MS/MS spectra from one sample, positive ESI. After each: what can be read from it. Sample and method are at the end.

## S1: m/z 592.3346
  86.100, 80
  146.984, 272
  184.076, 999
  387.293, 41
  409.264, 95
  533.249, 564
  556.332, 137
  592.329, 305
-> The ion is C30H52NNaO7P+. This ion alone may not settle the call. Eluted at 2.7 min.

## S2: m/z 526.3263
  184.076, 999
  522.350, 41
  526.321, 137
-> The ion is C26H50NNaO6P+. Class: Glycerophospholipids. This ion alone may not settle the call. Eluted at 2.7 min.

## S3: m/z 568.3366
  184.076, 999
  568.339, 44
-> The ion is C28H52NNaO7P+. This ion alone may not settle the call. Eluted at 2.7 min.

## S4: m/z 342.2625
  58.067, 266 (C3H8N+)
  60.084, 74
  85.030, 999 (C4H5O2+)
  163.151, 43
  342.266, 68 (precursor)
-> The ion is C19H36NO4+. Eluted at 2.8 min.

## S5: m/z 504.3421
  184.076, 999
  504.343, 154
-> Likely formula C26H50NO6P ([M+H]+, ion C26H51NO6P+). Eluted at 2.8 min.

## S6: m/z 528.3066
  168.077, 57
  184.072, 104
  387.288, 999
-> The ion is C27H47NO7P+. Eluted at 2.8 min.

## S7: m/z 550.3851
  104.109, 767 (C5H14NO+)
  184.076, 973
  532.367, 124
  544.333, 172
  550.379, 999
-> LPC 20:1, C28H56NO7P, [M+H]+; lysophosphatidylcholine by its class-specific fragments. The chain is known only by its carbons and double bonds. Eluted at 2.8 min.

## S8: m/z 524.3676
  86.100, 78
  104.109, 909 (C5H14NO+)
  120.966, 95
  164.010, 181 (C4H7NO4P+)
  184.076, 999
  185.076, 67
  258.111, 49 (C8H21NO6P+)
  359.258, 172 (C23H35O3+)
  361.272, 108
  383.255, 133 (C18H40O6P+)
  481.220, 375
  506.356, 157
  524.363, 746
-> lysophosphatidylcholine; LPC 18:0; C26H54NO7P; [M+H]+. Eluted at 2.9 min.

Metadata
Organism: Haliotis discus hannai
Acquired on: ABI Sciex 5600 TripleTOF
This injection: method: positive ion mode, HILIC; acclimation: 30 °C for 62 days; material: hepatopancreas; treatment: 31 °C acute heat for 3 hours; heat exposure: group H exposure to 31°C for 3hours; chromatography: HILIC; Acquity UPLC BEH Amide (100 x 2.1mm, 1.7µm)
Data set: Metabolomics Adaptation of Juvenile Pacific Abalone Haliotis discus hannai to Heat Stress
Accession: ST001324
